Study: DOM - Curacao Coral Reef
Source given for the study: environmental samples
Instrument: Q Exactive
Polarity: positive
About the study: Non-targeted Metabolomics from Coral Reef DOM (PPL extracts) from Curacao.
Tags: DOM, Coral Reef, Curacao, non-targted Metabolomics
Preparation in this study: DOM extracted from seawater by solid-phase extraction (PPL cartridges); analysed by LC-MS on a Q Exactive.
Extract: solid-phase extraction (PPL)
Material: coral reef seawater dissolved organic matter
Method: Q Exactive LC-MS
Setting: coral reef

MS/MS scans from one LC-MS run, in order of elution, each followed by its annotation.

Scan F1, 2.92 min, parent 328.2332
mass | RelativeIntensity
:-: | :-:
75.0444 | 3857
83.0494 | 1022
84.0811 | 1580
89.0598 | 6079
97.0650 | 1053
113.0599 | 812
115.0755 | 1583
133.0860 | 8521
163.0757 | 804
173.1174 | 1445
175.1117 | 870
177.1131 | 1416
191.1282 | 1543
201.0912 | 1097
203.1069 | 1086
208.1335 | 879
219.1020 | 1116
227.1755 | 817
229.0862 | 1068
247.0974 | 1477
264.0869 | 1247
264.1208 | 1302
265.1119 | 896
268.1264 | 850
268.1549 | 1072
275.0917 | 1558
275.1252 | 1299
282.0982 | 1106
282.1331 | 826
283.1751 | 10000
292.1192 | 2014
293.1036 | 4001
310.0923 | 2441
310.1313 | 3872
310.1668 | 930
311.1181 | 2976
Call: Ion C14H34NO7+, likely [M+NH4]+ of C14H30O7; structure open. Likely class: Organooxygen compounds. Confidence 0.93.
Peak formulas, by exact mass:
  m/z 75.0444 C3H7O2+
  m/z 83.0494 C5H7O+
  m/z 89.0598 C4H9O2+
  m/z 97.0650 C6H9O+
  m/z 113.0599 C6H9O2+
  m/z 115.0755 C6H11O2+
  m/z 133.0860 C6H13O3+ (loss of C8H21NO4)
  m/z 163.0757 C10H11O2+ (loss of C4H23NO5)
  m/z 173.1174 C9H17O3+ (loss of C5H17NO4)
  m/z 175.1117 C12H15O+ (loss of C2H19NO6)
  m/z 177.1131 C8H17O4+ (loss of C6H17NO3)
  m/z 283.1751 C12H27O7+ (loss of C2H7N)

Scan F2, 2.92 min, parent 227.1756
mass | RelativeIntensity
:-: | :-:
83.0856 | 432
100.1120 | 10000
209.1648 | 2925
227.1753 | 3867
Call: Ion formula C12H23N2O2+; adduct and structure open. Confidence 1.00.
Peak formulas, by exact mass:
  m/z 83.0856 C6H11+ (loss of C6H12N2O2)
  m/z 100.1120 C6H14N+ (loss of C6H9NO2)
  m/z 209.1648 C12H21N2O+ (loss of H2O)
  m/z 227.1753 C12H23N2O2+ precursor

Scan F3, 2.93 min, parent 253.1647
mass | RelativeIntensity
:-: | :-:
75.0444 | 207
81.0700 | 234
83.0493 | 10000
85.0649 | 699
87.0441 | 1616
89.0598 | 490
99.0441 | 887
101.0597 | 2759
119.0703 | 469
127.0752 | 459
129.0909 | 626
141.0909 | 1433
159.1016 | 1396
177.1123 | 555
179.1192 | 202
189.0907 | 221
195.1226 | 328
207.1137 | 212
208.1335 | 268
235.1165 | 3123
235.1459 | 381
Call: Ion C11H25O6+, likely [M+H]+ of C11H24O6; structure open. Confidence 0.98.
Peak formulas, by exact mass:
  m/z 83.0493 C5H7O+ (loss of C6H18O5)
  m/z 85.0649 C5H9O+ (loss of C6H16O5)
  m/z 87.0441 C4H7O2+ (loss of C7H18O4)
  m/z 89.0598 C4H9O2+ (loss of C7H16O4)
  m/z 99.0441 C5H7O2+ (loss of C6H18O4)
  m/z 101.0597 C5H9O2+ (loss of C6H16O4)
  m/z 119.0703 C5H11O3+ (loss of C6H14O3)
  m/z 127.0752 C7H11O2+ (loss of C4H14O4)
  m/z 129.0909 C7H13O2+ (loss of C4H12O4)
  m/z 141.0909 C8H13O2+ (loss of C3H12O4)
  m/z 159.1016 C8H15O3+ (loss of C3H10O3)
  m/z 177.1123 C8H17O4+ (loss of C3H8O2)

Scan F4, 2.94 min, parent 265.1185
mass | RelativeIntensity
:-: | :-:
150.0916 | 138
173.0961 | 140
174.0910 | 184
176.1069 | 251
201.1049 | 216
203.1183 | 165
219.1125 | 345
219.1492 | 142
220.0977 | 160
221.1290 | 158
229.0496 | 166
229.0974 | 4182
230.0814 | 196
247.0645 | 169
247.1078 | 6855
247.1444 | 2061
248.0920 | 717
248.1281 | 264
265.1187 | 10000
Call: Ion formula C13H17N2O4+; adduct and structure open. Confidence 1.00.
Peak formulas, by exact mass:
  m/z 219.1125 C12H15N2O2+ (loss of CH2O2)
  m/z 229.0974 C13H13N2O2+ (loss of 2 H2O)
  m/z 247.1078 C13H15N2O3+ (loss of H2O)
  m/z 248.0920 C13H14NO4+ (loss of NH3)
  m/z 265.1187 C13H17N2O4+ precursor

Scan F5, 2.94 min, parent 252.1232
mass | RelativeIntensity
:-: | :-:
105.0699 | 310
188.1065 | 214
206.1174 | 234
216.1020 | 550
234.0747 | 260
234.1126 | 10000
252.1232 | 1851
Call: Ion C13H18NO4+, likely [M+H]+ of C13H17NO4; structure open. Confidence 0.96.
Peak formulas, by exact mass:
  m/z 216.1020 C13H14NO2+ (loss of 2 H2O)
  m/z 234.1126 C13H16NO3+ (loss of H2O)
  m/z 252.1232 C13H18NO4+ precursor

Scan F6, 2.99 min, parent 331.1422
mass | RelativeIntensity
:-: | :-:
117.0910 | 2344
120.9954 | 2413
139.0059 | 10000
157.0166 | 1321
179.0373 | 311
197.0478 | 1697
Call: Ion C12H27O8S+, likely [M+H]+ of C12H26O8S; structure open. Confidence 0.92.
Chance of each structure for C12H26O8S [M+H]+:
  CC(O)COC(C)COC(C)COCC(O)CS(=O)(=O)O (in silico): 0.06
  CC(CO)OCC(C)OCC(C)OCC(O)CS(=O)(=O)O (in silico): 0.06
  other: 0.88
Peak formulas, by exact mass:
  m/z 117.0910 C6H13O2+
  m/z 120.9954 C3H5O3S+
  m/z 139.0059 C3H7O4S+ (loss of C9H20O4)
  m/z 157.0166 C3H9O5S+ (loss of C9H18O3)
  m/z 197.0478 C6H13O5S+ (loss of C6H14O3)

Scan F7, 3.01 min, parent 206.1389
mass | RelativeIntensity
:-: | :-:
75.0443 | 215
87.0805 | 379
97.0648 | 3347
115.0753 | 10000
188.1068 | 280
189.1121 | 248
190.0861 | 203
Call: Ion C9H20NO4+, likely [M+NH4]+ of C9H16O4; structure open. Confidence 0.91.
Peak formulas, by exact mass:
  m/z 97.0648 C6H9O+ (loss of C3H11NO3)
  m/z 115.0753 C6H11O2+ (loss of C3H9NO2)

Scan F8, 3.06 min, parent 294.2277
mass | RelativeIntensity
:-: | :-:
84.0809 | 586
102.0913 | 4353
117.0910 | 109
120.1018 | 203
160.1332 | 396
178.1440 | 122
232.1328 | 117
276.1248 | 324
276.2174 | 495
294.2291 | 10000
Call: Ion C14H32NO5+, likely [M+H]+ of C14H31NO5; structure open. Confidence 0.95.
Peak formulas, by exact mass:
  m/z 84.0809 C5H10N+
  m/z 102.0913 C5H12NO+ (loss of C9H20O4)
  m/z 120.1018 C5H14NO2+ (loss of C9H18O3)
  m/z 160.1332 C8H18NO2+ (loss of C6H14O3)
  m/z 276.2174 C14H30NO4+ (loss of H2O)
  m/z 294.2291 C14H32NO5+ precursor

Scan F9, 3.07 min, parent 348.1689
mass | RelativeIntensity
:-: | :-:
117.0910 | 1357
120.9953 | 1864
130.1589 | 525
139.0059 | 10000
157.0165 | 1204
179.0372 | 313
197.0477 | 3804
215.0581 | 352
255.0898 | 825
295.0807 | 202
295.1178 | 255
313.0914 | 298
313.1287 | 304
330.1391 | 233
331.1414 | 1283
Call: Ion C12H30NO8S+, likely [M+NH4]+ of C12H26O8S; structure open. Confidence 0.93.
Chance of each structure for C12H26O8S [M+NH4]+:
  CC(O)COC(C)COC(C)COCC(O)CS(=O)(=O)O (in silico): 0.05
  CC(CO)OCC(C)OCC(C)OCC(O)CS(=O)(=O)O (in silico): 0.05
  other: 0.90
Peak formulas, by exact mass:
  m/z 117.0910 C6H13O2+
  m/z 120.9953 C3H5O3S+
  m/z 139.0059 C3H7O4S+
  m/z 157.0165 C3H9O5S+ (loss of C9H21NO3)
  m/z 255.0898 C9H19O6S+ (loss of C3H11NO2)
  m/z 331.1414 C12H27O8S+ (loss of NH3)

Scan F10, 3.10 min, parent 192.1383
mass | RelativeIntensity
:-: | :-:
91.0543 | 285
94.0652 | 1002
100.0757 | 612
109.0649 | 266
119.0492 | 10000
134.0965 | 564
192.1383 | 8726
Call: DEET, CCN(CC)C(=O)c1cccc(C)c1; C12H17NO, [M+H]+. No standard was run. Likely class: Benzene and substituted derivatives. Confidence 0.92.
Chance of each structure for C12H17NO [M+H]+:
  DEET, CCN(CC)C(=O)c1cccc(C)c1: 0.92
  other: 0.08
Peak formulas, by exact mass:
  m/z 94.0652 C6H8N+ (loss of C6H10O)
  m/z 100.0757 C5H10NO+ (*C(=O)N(CC)CC)
  m/z 119.0492 C8H7O+ (*C(=O)c1cccc(C)c1)
  m/z 134.0965 C9H12N+ (loss of C3H6O)
  m/z 192.1383 C12H18NO+ precursor

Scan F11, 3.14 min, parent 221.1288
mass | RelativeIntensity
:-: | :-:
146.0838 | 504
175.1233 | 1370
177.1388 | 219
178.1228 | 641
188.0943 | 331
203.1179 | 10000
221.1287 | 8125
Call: Ion C12H17N2O2+, likely [M+H]+ of C12H16N2O2; structure open. Confidence 0.80.
Peak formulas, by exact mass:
  m/z 175.1233 C11H15N2+ (loss of CH2O2)
  m/z 178.1228 C11H16NO+ (loss of HNCO)
  m/z 203.1179 C12H15N2O+ (loss of H2O)
  m/z 221.1287 C12H17N2O2+ precursor

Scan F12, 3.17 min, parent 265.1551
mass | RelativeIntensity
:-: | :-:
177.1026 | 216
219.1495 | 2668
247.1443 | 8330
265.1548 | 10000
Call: Ion C14H21N2O3+, likely [M+H]+ of C14H20N2O3; structure open. Confidence 0.95.
Peak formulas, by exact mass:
  m/z 219.1495 C13H19N2O+ (loss of CH2O2)
  m/z 247.1443 C14H19N2O2+ (loss of H2O)
  m/z 265.1548 C14H21N2O3+ precursor
